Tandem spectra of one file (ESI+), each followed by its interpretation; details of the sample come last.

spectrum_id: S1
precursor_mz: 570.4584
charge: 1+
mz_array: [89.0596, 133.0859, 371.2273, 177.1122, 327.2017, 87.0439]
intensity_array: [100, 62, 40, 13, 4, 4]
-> Ion C29H64NO9+, likely [M+NH4]+ of C29H60O9; structure open. Class: Organooxygen compounds. Confidence 0.96. Retention time: 9.9 min.
Annotated peaks: 87.0439: C4H7O2+ | 89.0596: C4H9O2+ | 133.0859: C6H13O3+ | 177.1122: C8H17O4+ | 327.2017: C14H31O8+ | 371.2273: C16H35O9+
Chance of each structure for C29H60O9 [M+NH4]+: CCCCCCCCCCCC(C)OCCOCCOCCOCCOCCOCCOCCOCCO 26% | CCCCCCCCCCCCCOCCOCCOCCOCCOCCOCCOCCOCCO 14% | CCCCCCCCCCC(CC)OCCOCCOCCOCCOCCOCCOCCOCCO (in silico) 4% | CCCCCCC(CCCCCC)OCCOCCOCCOCCOCCOCCOCCOCCO (in silico) 3% | not listed 53%

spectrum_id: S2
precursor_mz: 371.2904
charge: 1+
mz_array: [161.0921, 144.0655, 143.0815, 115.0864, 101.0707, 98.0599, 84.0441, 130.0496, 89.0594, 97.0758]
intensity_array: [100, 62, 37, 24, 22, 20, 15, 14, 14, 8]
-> Ion C20H39N2O4+, likely [M+H]+ of C20H38N2O4; structure open. Class: Carboxylic acids and derivatives. Confidence 0.91. Retention time: 9.9 min.
Annotated peaks: 84.0441: C4H6NO+ | 97.0758: C5H9N2+ | 98.0599: C5H8NO+ | 101.0707: C4H9N2O+ | 115.0864: C5H11N2O+ | 130.0496: C5H8NO3+ | 143.0815: C6H11N2O2+ | 144.0655: C6H10NO3+ | 161.0921: C6H13N2O3+
Chance of each structure for C20H38N2O4 [M+H]+: CCCCCCCCCCCCCC(=O)NC(CCCC(N)=O)C(=O)O (in silico) 17% | not listed 83%

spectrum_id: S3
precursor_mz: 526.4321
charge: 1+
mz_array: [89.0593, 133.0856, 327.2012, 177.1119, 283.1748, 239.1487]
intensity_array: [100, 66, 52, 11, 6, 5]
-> Ion C27H60NO8+, likely [M+NH4]+ of C27H56O8; structure open. Confidence 0.99. Retention time: 10.0 min.
Annotated peaks: 239.1487: C10H23O6+ | 283.1748: C12H27O7+ | 327.2012: C14H31O8+
Chance of each structure for C27H56O8 [M+NH4]+: CCCCCCCCCCCCCOCCOCCOCCOCCOCCOCCOCCO 19% | CCCCCCCCCCCC(C)OCCOCCOCCOCCOCCOCCOCCO (in silico) 10% | not listed 71%

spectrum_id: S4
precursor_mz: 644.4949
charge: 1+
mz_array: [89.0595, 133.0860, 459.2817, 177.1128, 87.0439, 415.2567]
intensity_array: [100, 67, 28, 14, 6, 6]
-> Ion C32H70NO11+, likely [M+NH4]+ of C32H66O11; structure open. Class: Organooxygen compounds. Confidence 0.90. Retention time: 10.0 min.
Annotated peaks: 87.0439: C4H7O2+ | 89.0595: C4H9O2+ | 133.0860: C6H13O3+ | 177.1128: C8H17O4+
Chance of each structure for C32H66O11 [M+NH4]+: CCCCCCCCCCCCOCCOCCOCCOCCOCCOCCOCCOCCOCCOCCO 37% | CC(C)CC(C)CC(CC(C)C)OCCOCCOCCOCCOCCOCCOCCOCCOCCOCCO 6% | CCCCCCCCCCC(C)OCCOCCOCCOCCOCCOCCOCCOCCOCCOCCO (in silico) 4% | not listed 53%

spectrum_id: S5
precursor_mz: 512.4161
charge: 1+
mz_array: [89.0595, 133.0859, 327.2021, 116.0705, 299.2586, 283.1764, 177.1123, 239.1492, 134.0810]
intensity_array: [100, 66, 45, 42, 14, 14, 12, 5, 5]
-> Ion formula C26H58NO8+; adduct and structure open. Confidence 0.99. Retention time: 10.0 min.
Annotated peaks: 89.0595: C4H9O2+ | 133.0859: C6H13O3+ | 177.1123: C8H17O4+ | 239.1492: C10H23O6+ | 327.2021: C14H31O8+

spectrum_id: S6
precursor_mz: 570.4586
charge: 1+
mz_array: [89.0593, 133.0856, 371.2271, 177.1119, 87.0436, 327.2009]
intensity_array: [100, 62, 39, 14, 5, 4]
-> Ion C29H64NO9+, likely [M+NH4]+ of C29H60O9; structure open. Confidence 0.96. Retention time: 10.0 min.
Annotated peaks: 87.0436: C4H7O2+ | 89.0593: C4H9O2+ | 133.0856: C6H13O3+ | 177.1119: C8H17O4+ | 327.2009: C14H31O8+ | 371.2271: C16H35O9+
Chance of each structure for C29H60O9 [M+NH4]+: CCCCCCCCCCCC(C)OCCOCCOCCOCCOCCOCCOCCOCCO 26% | CCCCCCCCCCCCCOCCOCCOCCOCCOCCOCCOCCOCCO 14% | CCCCCCCCCCC(CC)OCCOCCOCCOCCOCCOCCOCCOCCO (in silico) 4% | CCCCCCC(CCCCCC)OCCOCCOCCOCCOCCOCCOCCOCCO (in silico) 3% | not listed 53%

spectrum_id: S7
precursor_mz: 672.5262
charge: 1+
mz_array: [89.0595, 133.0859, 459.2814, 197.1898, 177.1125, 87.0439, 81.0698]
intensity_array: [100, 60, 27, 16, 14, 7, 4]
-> Ion C34H74NO11+, likely [M+NH4]+ of C34H70O11; structure open. Class: Organooxygen compounds. Confidence 0.91. Retention time: 10.0 min.
Annotated peaks: 81.0698: C6H9+ | 87.0439: C4H7O2+ | 89.0595: C4H9O2+ | 133.0859: C6H13O3+ | 177.1125: C8H17O4+ | 197.1898: C13H25O+ | 459.2814: C20H43O11+
Chance of each structure for C34H70O11 [M+NH4]+: CCCCCCCCCCCCCCOCCOCCOCCOCCOCCOCCOCCOCCOCCOCCO 28% | CCCCCCCCCCCCC(C)OCCOCCOCCOCCOCCOCCOCCOCCOCCOCCO (in silico) 5% | not listed 67%

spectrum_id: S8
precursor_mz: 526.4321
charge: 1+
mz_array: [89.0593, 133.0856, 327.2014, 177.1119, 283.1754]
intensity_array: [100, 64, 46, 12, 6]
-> Ion C27H60NO8+, likely [M+NH4]+ of C27H56O8; structure open. Class: Organooxygen compounds. Confidence 0.99. Retention time: 10.0 min.
Annotated peaks: 283.1754: C12H27O7+ | 327.2014: C14H31O8+
Chance of each structure for C27H56O8 [M+NH4]+: CCCCCCCCCCCCCOCCOCCOCCOCCOCCOCCOCCO 19% | CCCCCCCCCCCC(C)OCCOCCOCCOCCOCCOCCOCCO (in silico) 10% | not listed 71%

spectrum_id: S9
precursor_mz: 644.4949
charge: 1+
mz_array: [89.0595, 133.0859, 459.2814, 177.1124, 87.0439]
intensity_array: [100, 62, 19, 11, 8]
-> Ion C32H70NO11+, likely [M+NH4]+ of C32H66O11; structure open. Confidence 0.90. Retention time: 10.0 min.
Annotated peaks: 87.0439: C4H7O2+ | 89.0595: C4H9O2+ | 133.0859: C6H13O3+ | 177.1124: C8H17O4+ | 459.2814: C20H43O11+
Chance of each structure for C32H66O11 [M+NH4]+: CCCCCCCCCCCCOCCOCCOCCOCCOCCOCCOCCOCCOCCOCCO 37% | CC(C)CC(C)CC(CC(C)C)OCCOCCOCCOCCOCCOCCOCCOCCOCCOCCO 6% | CCCCCCCCCCC(C)OCCOCCOCCOCCOCCOCCOCCOCCOCCOCCO (in silico) 4% | not listed 53%

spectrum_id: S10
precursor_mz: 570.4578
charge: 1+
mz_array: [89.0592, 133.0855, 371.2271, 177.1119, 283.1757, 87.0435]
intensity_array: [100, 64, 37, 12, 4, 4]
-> Ion C29H64NO9+, likely [M+NH4]+ of C29H60O9; structure open. Class: Organooxygen compounds. Confidence 0.96. Retention time: 10.1 min.
Annotated peaks: 87.0435: C4H7O2+ | 89.0592: C4H9O2+ | 133.0855: C6H13O3+ | 177.1119: C8H17O4+ | 283.1757: C12H27O7+ | 371.2271: C16H35O9+
Chance of each structure for C29H60O9 [M+NH4]+: CCCCCCCCCCCC(C)OCCOCCOCCOCCOCCOCCOCCOCCO 26% | CCCCCCCCCCCCCOCCOCCOCCOCCOCCOCCOCCOCCO 14% | CCCCCCCCCCC(CC)OCCOCCOCCOCCOCCOCCOCCOCCO (in silico) 4% | CCCCCCC(CCCCCC)OCCOCCOCCOCCOCCOCCOCCOCCO (in silico) 3% | not listed 53%

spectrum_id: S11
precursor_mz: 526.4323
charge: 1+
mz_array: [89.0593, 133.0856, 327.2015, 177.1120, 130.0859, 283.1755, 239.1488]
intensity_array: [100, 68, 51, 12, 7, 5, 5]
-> Ion C27H60NO8+, likely [M+NH4]+ of C27H56O8; structure open. Class: Organooxygen compounds. Confidence 0.99. Retention time: 10.1 min.
Annotated peaks: 239.1488: C10H23O6+ | 283.1755: C12H27O7+ | 327.2015: C14H31O8+
Chance of each structure for C27H56O8 [M+NH4]+: CCCCCCCCCCCCCOCCOCCOCCOCCOCCOCCOCCO 19% | CCCCCCCCCCCC(C)OCCOCCOCCOCCOCCOCCOCCO (in silico) 10% | not listed 71%

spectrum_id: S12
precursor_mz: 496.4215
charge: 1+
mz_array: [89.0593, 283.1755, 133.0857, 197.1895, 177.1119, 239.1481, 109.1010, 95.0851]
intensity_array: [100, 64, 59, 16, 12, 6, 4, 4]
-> Ion C26H58NO7+, likely [M+NH4]+ of C26H54O7; structure open. Confidence 0.91. Retention time: 10.1 min.
Annotated peaks: 95.0851: C7H11+ | 109.1010: C8H13+ | 197.1895: C13H25O+ | 239.1481: C10H23O6+ | 283.1755: C12H27O7+
Chance of each structure for C26H54O7 [M+NH4]+: 3,6,9,12,15,18-Hexaoxadotriacontan-1-ol, CCCCCCCCCCCCCCOCCOCCOCCOCCOCCOCCO 30% | CCCCCCCCCCCCC(C)OCCOCCOCCOCCOCCOCCO (in silico) 7% | not listed 63%

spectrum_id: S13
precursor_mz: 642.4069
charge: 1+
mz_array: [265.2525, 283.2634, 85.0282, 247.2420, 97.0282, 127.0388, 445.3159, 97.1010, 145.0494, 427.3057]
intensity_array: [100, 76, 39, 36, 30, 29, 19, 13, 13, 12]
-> Ion C30H60NO13+, likely [M+NH4]+ of C30H56O13; structure open. Confidence 0.99. Retention time: 10.1 min.
Annotated peaks: 85.0282: C4H5O2+ | 97.0282: C5H5O2+ | 97.1010: C7H13+ | 127.0388: C6H7O3+ | 145.0494: C6H9O4+ | 247.2420: C18H31+ | 265.2525: C18H33O+ | 283.2634: C18H35O2+ | 445.3159: C24H45O7+

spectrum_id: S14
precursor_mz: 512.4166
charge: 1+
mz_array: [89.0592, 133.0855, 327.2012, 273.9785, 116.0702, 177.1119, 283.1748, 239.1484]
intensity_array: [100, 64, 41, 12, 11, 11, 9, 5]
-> Ion C26H58NO8+, likely [M+NH4]+ of C26H54O8; structure open. Class: Organooxygen compounds. Confidence 0.95. Retention time: 10.1 min.
Annotated peaks: 89.0592: C4H9O2+ | 133.0855: C6H13O3+ | 177.1119: C8H17O4+ | 239.1484: C10H23O6+ | 283.1748: C12H27O7+ | 327.2012: C14H31O8+
Chance of each structure for C26H54O8 [M+NH4]+: Dodecylheptaglycol, CCCCCCCCCCCCOCCOCCOCCOCCOCCOCCOCCO 30% | CCCCCCCCCCC(C)OCCOCCOCCOCCOCCOCCOCCO (in silico) 5% | not listed 65%

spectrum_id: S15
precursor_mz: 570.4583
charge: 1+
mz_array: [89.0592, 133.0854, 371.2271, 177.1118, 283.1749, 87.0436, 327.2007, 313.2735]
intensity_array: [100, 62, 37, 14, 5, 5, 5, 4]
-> Ion C29H64NO9+, likely [M+NH4]+ of C29H60O9; structure open. Class: Organooxygen compounds. Confidence 0.96. Retention time: 10.1 min.
Annotated peaks: 87.0436: C4H7O2+ | 89.0592: C4H9O2+ | 133.0854: C6H13O3+ | 177.1118: C8H17O4+ | 283.1749: C12H27O7+ | 313.2735: C19H37O3+ | 327.2007: C14H31O8+ | 371.2271: C16H35O9+
Chance of each structure for C29H60O9 [M+NH4]+: CCCCCCCCCCCC(C)OCCOCCOCCOCCOCCOCCOCCOCCO 26% | CCCCCCCCCCCCCOCCOCCOCCOCCOCCOCCOCCOCCO 14% | CCCCCCCCCCC(CC)OCCOCCOCCOCCOCCOCCOCCOCCO (in silico) 4% | CCCCCCC(CCCCCC)OCCOCCOCCOCCOCCOCCOCCOCCO (in silico) 3% | not listed 53%

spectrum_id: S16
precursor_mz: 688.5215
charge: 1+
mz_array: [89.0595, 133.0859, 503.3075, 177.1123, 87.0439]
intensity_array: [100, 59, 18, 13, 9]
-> Ion C34H74NO12+, likely [M+NH4]+ of C34H70O12; structure open. Class: Organooxygen compounds. Confidence 0.89. Retention time: 10.2 min.
Annotated peaks: 87.0439: C4H7O2+ | 89.0595: C4H9O2+ | 133.0859: C6H13O3+ | 177.1123: C8H17O4+ | 503.3075: C22H47O12+
Chance of each structure for C34H70O12 [M+NH4]+: CCCCCCCCCCCCOCCOCCOCCOCCOCCOCCOCCOCCOCCOCCOCCO 36% | CCCCCCCCCCC(C)OCCOCCOCCOCCOCCOCCOCCOCCOCCOCCOCCO (in silico) 4% | not listed 60%

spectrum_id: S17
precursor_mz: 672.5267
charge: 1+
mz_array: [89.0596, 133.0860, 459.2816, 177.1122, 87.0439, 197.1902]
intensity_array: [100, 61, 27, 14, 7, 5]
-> Ion C34H74NO11+, likely [M+NH4]+ of C34H70O11; structure open. Class: Organooxygen compounds. Confidence 0.93. Retention time: 10.2 min.
Annotated peaks: 87.0439: C4H7O2+ | 89.0596: C4H9O2+ | 133.0860: C6H13O3+ | 177.1122: C8H17O4+ | 197.1902: C13H25O+ | 459.2816: C20H43O11+
Chance of each structure for C34H70O11 [M+NH4]+: CCCCCCCCCCCCCCOCCOCCOCCOCCOCCOCCOCCOCCOCCOCCO 28% | CCCCCCCCCCCCC(C)OCCOCCOCCOCCOCCOCCOCCOCCOCCOCCO (in silico) 5% | not listed 67%

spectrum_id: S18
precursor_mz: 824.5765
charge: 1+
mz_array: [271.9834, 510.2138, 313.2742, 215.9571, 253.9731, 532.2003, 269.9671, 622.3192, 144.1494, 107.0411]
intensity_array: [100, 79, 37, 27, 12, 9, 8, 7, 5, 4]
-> No confident match or formula. Retention time: 10.2 min.

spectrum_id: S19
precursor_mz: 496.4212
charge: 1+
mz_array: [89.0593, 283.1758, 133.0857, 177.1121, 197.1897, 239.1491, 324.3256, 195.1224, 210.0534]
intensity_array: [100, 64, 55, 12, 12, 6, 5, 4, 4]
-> Ion C26H58NO7+, likely [M+NH4]+ of C26H54O7; structure open. Class: Organooxygen compounds. Confidence 0.92. Retention time: 10.2 min.
Annotated peaks: 195.1224: C8H19O5+ | 197.1897: C13H25O+ | 239.1491: C10H23O6+ | 283.1758: C12H27O7+
Chance of each structure for C26H54O7 [M+NH4]+: 3,6,9,12,15,18-Hexaoxadotriacontan-1-ol, CCCCCCCCCCCCCCOCCOCCOCCOCCOCCOCCO 30% | CCCCCCCCCCCCC(C)OCCOCCOCCOCCOCCOCCO (in silico) 7% | not listed 63%

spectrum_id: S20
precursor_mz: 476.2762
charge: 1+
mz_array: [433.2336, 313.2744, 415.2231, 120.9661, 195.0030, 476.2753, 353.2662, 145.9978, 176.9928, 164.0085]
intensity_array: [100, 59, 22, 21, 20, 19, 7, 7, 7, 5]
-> C21H44NO7P, seen as [M+Na]+: LPE 16:0. Class: lysophosphatidylethanolamine. Retention time: 10.2 min.
Annotated peaks: 145.9978: C2H6NNaO3P+ | 164.0085: C2H8NNaO4P+ | 176.9928: C3H7NaO5P+ | 195.0030: C3H9NaO6P+ | 313.2744: C19H37O3+ | 353.2662: C19H38NaO4+ | 415.2231: C19H37NaO6P+ (C2H7NO lost) | 433.2336: C19H39NaO7P+ (C2H5N lost) | 476.2753: C21H44NNaO7P+ (precursor)

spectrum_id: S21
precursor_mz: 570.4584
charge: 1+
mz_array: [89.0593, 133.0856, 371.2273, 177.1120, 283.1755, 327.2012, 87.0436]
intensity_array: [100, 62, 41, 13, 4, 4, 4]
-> Ion C29H64NO9+, likely [M+NH4]+ of C29H60O9; structure open. Class: Organooxygen compounds. Confidence 0.96. Retention time: 10.2 min.
Annotated peaks: 87.0436: C4H7O2+ | 89.0593: C4H9O2+ | 133.0856: C6H13O3+ | 177.1120: C8H17O4+ | 283.1755: C12H27O7+ | 327.2012: C14H31O8+ | 371.2273: C16H35O9+
Chance of each structure for C29H60O9 [M+NH4]+: CCCCCCCCCCCC(C)OCCOCCOCCOCCOCCOCCOCCOCCO 26% | CCCCCCCCCCCCCOCCOCCOCCOCCOCCOCCOCCOCCO 14% | CCCCCCCCCCC(CC)OCCOCCOCCOCCOCCOCCOCCOCCO (in silico) 4% | CCCCCCC(CCCCCC)OCCOCCOCCOCCOCCOCCOCCOCCO (in silico) 3% | not listed 53%

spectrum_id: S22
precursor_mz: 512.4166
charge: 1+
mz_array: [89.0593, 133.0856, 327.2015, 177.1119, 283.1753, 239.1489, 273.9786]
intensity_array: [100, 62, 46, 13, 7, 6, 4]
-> Ion C26H58NO8+, likely [M+NH4]+ of C26H54O8; structure open. Class: Organooxygen compounds. Confidence 0.96. Retention time: 10.2 min.
Annotated peaks: 89.0593: C4H9O2+ | 133.0856: C6H13O3+ | 177.1119: C8H17O4+ | 239.1489: C10H23O6+ | 283.1753: C12H27O7+ | 327.2015: C14H31O8+
Chance of each structure for C26H54O8 [M+NH4]+: Dodecylheptaglycol, CCCCCCCCCCCCOCCOCCOCCOCCOCCOCCOCCO 30% | CCCCCCCCCCC(C)OCCOCCOCCOCCOCCOCCOCCO (in silico) 5% | not listed 65%

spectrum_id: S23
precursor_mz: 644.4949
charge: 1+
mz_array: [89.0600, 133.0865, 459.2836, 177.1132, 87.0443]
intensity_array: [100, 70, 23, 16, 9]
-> Ion C32H70NO11+, likely [M+NH4]+ of C32H66O11; structure open. Class: Organooxygen compounds. Confidence 0.90. Retention time: 10.2 min.
Annotated peaks: 87.0443: C4H7O2+ | 89.0600: C4H9O2+ | 133.0865: C6H13O3+
Chance of each structure for C32H66O11 [M+NH4]+: CCCCCCCCCCCCOCCOCCOCCOCCOCCOCCOCCOCCOCCOCCO 37% | CC(C)CC(C)CC(CC(C)C)OCCOCCOCCOCCOCCOCCOCCOCCOCCOCCO 6% | CCCCCCCCCCC(C)OCCOCCOCCOCCOCCOCCOCCOCCOCCOCCO (in silico) 4% | not listed 53%

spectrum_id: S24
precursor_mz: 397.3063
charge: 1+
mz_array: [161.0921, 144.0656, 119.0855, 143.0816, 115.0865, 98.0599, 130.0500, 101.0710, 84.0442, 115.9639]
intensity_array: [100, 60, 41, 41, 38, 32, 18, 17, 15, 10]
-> Ion C22H41N2O4+, likely [M+H]+ of C22H40N2O4; structure open. Class: Carboxylic acids and derivatives. Confidence 0.96. Retention time: 10.2 min.
Annotated peaks: 84.0442: C4H6NO+ | 98.0599: C5H8NO+ | 101.0710: C4H9N2O+ | 115.0865: C5H11N2O+ | 119.0855: C9H11+ | 130.0500: C5H8NO3+ | 143.0816: C6H11N2O2+ | 144.0656: C6H10NO3+ | 161.0921: C6H13N2O3+
Chance of each structure for C22H40N2O4 [M+H]+: CCCCCCCCCCCCCC=CC(=O)NC(CCCC(N)=O)C(=O)O (in silico) 11% | CCCCCCCCCCCCCC=CC(=O)N(C)C(CCC(N)=O)C(=O)O (in silico) 4% | not listed 85%

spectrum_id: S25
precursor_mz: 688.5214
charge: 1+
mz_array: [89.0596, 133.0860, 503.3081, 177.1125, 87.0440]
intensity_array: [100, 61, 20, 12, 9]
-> Ion C34H74NO12+, likely [M+NH4]+ of C34H70O12; structure open. Confidence 0.89. Retention time: 10.2 min.
Annotated peaks: 87.0440: C4H7O2+ | 89.0596: C4H9O2+ | 133.0860: C6H13O3+ | 177.1125: C8H17O4+
Chance of each structure for C34H70O12 [M+NH4]+: CCCCCCCCCCCCOCCOCCOCCOCCOCCOCCOCCOCCOCCOCCOCCO 36% | CCCCCCCCCCC(C)OCCOCCOCCOCCOCCOCCOCCOCCOCCOCCOCCO (in silico) 4% | not listed 60%

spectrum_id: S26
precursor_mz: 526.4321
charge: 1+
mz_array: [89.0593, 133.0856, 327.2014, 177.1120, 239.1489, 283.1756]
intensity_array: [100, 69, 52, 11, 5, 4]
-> Ion C27H60NO8+, likely [M+NH4]+ of C27H56O8; structure open. Class: Organooxygen compounds. Confidence 0.99. Retention time: 10.3 min.
Annotated peaks: 239.1489: C10H23O6+ | 283.1756: C12H27O7+ | 327.2014: C14H31O8+
Chance of each structure for C27H56O8 [M+NH4]+: CCCCCCCCCCCCCOCCOCCOCCOCCOCCOCCOCCO 19% | CCCCCCCCCCCC(C)OCCOCCOCCOCCOCCOCCOCCO (in silico) 10% | not listed 71%

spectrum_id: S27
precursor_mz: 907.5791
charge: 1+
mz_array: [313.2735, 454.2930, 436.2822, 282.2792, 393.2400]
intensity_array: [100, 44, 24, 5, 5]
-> Ion formula C42H89N2O14P2+; adduct and structure open. Class: Glycerophospholipids. Confidence 0.99. Retention time: 10.3 min.
Annotated peaks: 282.2792: C18H36NO+ | 313.2735: C19H37O3+ | 393.2400: C19H38O6P+ | 436.2822: C21H43NO6P+ | 454.2930: C21H45NO7P+

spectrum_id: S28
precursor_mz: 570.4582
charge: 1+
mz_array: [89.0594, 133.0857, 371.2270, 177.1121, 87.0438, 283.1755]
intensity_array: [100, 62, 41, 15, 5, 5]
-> Ion C29H64NO9+, likely [M+NH4]+ of C29H60O9; structure open. Confidence 0.96. Retention time: 10.3 min.
Annotated peaks: 87.0438: C4H7O2+ | 89.0594: C4H9O2+ | 133.0857: C6H13O3+ | 177.1121: C8H17O4+ | 283.1755: C12H27O7+ | 371.2270: C16H35O9+
Chance of each structure for C29H60O9 [M+NH4]+: CCCCCCCCCCCC(C)OCCOCCOCCOCCOCCOCCOCCOCCO 26% | CCCCCCCCCCCCCOCCOCCOCCOCCOCCOCCOCCOCCO 14% | CCCCCCCCCCC(CC)OCCOCCOCCOCCOCCOCCOCCOCCO (in silico) 4% | CCCCCCC(CCCCCC)OCCOCCOCCOCCOCCOCCOCCOCCO (in silico) 3% | not listed 53%

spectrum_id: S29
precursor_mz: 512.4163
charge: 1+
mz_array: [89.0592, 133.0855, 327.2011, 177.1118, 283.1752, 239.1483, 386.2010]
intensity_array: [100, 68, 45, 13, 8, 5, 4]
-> Ion C26H58NO8+, likely [M+NH4]+ of C26H54O8; structure open. Confidence 0.96. Retention time: 10.3 min.
Annotated peaks: 89.0592: C4H9O2+ | 133.0855: C6H13O3+ | 177.1118: C8H17O4+ | 239.1483: C10H23O6+ | 283.1752: C12H27O7+ | 327.2011: C14H31O8+
Chance of each structure for C26H54O8 [M+NH4]+: Dodecylheptaglycol, CCCCCCCCCCCCOCCOCCOCCOCCOCCOCCOCCO 30% | CCCCCCCCCCC(C)OCCOCCOCCOCCOCCOCCOCCO (in silico) 5% | not listed 65%

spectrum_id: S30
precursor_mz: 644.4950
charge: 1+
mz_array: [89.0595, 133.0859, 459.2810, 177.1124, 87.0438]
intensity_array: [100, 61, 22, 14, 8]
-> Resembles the [M+NH4]+ spectrum of Polidocanol (CCCCCCCCCCCCOCCOCCOCCOCCOCCOCCOCCOCCOCCO, m/z 600.4681); the precursor differs by +C2H4O. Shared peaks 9, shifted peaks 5. Ion C32H70NO11+, neutral C32H66O11. The link is tentative. Retention time: 10.3 min.
Annotated peaks: 87.0438: C4H7O2+ | 89.0595: C4H9O2+ | 133.0859: C6H13O3+ | 177.1124: C8H17O4+ | 459.2810: C20H43O11+

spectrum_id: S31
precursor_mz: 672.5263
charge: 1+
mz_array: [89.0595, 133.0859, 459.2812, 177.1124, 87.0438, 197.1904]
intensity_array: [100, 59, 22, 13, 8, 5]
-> Ion C34H74NO11+, likely [M+NH4]+ of C34H70O11; structure open. Class: Organooxygen compounds. Confidence 0.93. Retention time: 10.3 min.
Annotated peaks: 87.0438: C4H7O2+ | 89.0595: C4H9O2+ | 133.0859: C6H13O3+ | 177.1124: C8H17O4+ | 197.1904: C13H25O+ | 459.2812: C20H43O11+
Chance of each structure for C34H70O11 [M+NH4]+: CCCCCCCCCCCCCCOCCOCCOCCOCCOCCOCCOCCOCCOCCOCCO 28% | CCCCCCCCCCCCC(C)OCCOCCOCCOCCOCCOCCOCCOCCOCCOCCO (in silico) 5% | not listed 67%

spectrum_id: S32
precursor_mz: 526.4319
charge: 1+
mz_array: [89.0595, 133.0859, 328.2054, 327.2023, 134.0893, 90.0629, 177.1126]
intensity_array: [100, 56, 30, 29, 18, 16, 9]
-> Ion C27H60NO8+, likely [M+NH4]+ of C27H56O8; structure open. Class: Organooxygen compounds. Confidence 0.92. Retention time: 10.3 min.
Annotated peaks: 327.2023: C14H31O8+
Chance of each structure for C27H56O8 [M+NH4]+: CCCCCCCCCCCCCOCCOCCOCCOCCOCCOCCOCCO 18% | CCCCCCCCCCCC(C)OCCOCCOCCOCCOCCOCCOCCO (in silico) 6% | not listed 76%

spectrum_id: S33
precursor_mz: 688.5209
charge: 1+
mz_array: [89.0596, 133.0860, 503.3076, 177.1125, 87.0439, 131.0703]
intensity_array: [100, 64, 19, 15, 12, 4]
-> Level 3: related to the [M+NH4]+ ion of Polidocanol, CCCCCCCCCCCCOCCOCCOCCOCCOCCOCCOCCOCCOCCO, with +C4H8O2 (+88.0524 Da). 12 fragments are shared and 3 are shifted. Ion C34H74NO12+, neutral C34H70O12. Treat the relationship as a lead only. Retention time: 10.3 min.
Annotated peaks: 87.0439: C4H7O2+ | 89.0596: C4H9O2+ | 131.0703: C6H11O3+ | 133.0860: C6H13O3+ | 177.1125: C8H17O4+ | 503.3076: C22H47O12+

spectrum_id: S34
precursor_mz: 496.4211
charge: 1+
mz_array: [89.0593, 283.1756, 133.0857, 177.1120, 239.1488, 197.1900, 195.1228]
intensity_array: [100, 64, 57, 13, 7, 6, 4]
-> Ion C26H58NO7+, likely [M+NH4]+ of C26H54O7; structure open. Class: Organooxygen compounds. Confidence 0.92. Retention time: 10.3 min.
Annotated peaks: 195.1228: C8H19O5+ | 197.1900: C13H25O+ | 239.1488: C10H23O6+ | 283.1756: C12H27O7+
Chance of each structure for C26H54O7 [M+NH4]+: 3,6,9,12,15,18-Hexaoxadotriacontan-1-ol, CCCCCCCCCCCCCCOCCOCCOCCOCCOCCOCCO 30% | CCCCCCCCCCCCC(C)OCCOCCOCCOCCOCCOCCO (in silico) 7% | not listed 63%

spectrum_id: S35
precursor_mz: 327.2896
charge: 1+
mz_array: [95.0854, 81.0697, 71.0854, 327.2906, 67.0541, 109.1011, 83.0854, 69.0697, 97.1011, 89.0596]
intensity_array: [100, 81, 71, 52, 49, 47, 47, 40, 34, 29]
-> Ion formula C20H39O3+; adduct and structure open. Confidence 1.00. Retention time: 10.3 min.
Annotated peaks: 67.0541: C5H7+ | 69.0697: C5H9+ | 71.0854: C5H11+ | 81.0697: C6H9+ | 83.0854: C6H11+ | 95.0854: C7H11+ | 97.1011: C7H13+ | 109.1011: C8H13+ | 327.2906: C20H39O3+ (precursor)

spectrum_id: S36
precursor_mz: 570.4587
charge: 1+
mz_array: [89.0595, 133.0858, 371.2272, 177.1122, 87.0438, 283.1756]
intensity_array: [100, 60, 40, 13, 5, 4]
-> Ion C29H64NO9+, likely [M+NH4]+ of C29H60O9; structure open. Class: Organooxygen compounds. Confidence 0.96. Retention time: 10.3 min.
Annotated peaks: 87.0438: C4H7O2+ | 89.0595: C4H9O2+ | 133.0858: C6H13O3+ | 177.1122: C8H17O4+ | 283.1756: C12H27O7+ | 371.2272: C16H35O9+
Chance of each structure for C29H60O9 [M+NH4]+: CCCCCCCCCCCC(C)OCCOCCOCCOCCOCCOCCOCCOCCO 26% | CCCCCCCCCCCCCOCCOCCOCCOCCOCCOCCOCCOCCO 14% | CCCCCCCCCCC(CC)OCCOCCOCCOCCOCCOCCOCCOCCO (in silico) 4% | CCCCCCC(CCCCCC)OCCOCCOCCOCCOCCOCCOCCOCCO (in silico) 3% | not listed 53%

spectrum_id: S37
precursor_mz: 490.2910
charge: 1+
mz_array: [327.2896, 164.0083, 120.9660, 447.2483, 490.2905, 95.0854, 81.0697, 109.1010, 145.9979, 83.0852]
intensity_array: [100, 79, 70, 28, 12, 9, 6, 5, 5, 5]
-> Ion C22H46NNaO7P+, likely [M+Na]+ of C22H46NO7P; structure open. Class: Glycerophospholipids. Confidence 0.99. Retention time: 10.4 min.
Annotated peaks: 81.0697: C6H9+ | 83.0852: C6H11+ | 95.0854: C7H11+ | 109.1010: C8H13+ | 145.9979: C2H6NNaO3P+ | 164.0083: C2H8NNaO4P+ | 327.2896: C20H39O3+ | 447.2483: C20H41NaO7P+ (C2H5N lost) | 490.2905: C22H46NNaO7P+ (precursor)

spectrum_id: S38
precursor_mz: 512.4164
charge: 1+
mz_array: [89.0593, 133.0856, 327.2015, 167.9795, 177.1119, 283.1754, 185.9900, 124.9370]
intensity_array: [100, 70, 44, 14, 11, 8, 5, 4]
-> Ion C26H58NO8+, likely [M+NH4]+ of C26H54O8; structure open. Confidence 0.95. Retention time: 10.4 min.
Annotated peaks: 89.0593: C4H9O2+ | 133.0856: C6H13O3+ | 177.1119: C8H17O4+ | 283.1754: C12H27O7+ | 327.2015: C14H31O8+
Chance of each structure for C26H54O8 [M+NH4]+: Dodecylheptaglycol, CCCCCCCCCCCCOCCOCCOCCOCCOCCOCCOCCO 30% | CCCCCCCCCCC(C)OCCOCCOCCOCCOCCOCCOCCO (in silico) 5% | not listed 65%

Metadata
Source: Amycolatopsis japonicum
MS platform: Orbitrap ID-X
Preparation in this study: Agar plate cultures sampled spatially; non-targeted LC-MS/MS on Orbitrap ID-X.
Setting: agar plate
Dataset: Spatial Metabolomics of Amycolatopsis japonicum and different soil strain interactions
Keywords: Amycolatopsis japonicum, Soil bacteria, Metabolic interaction
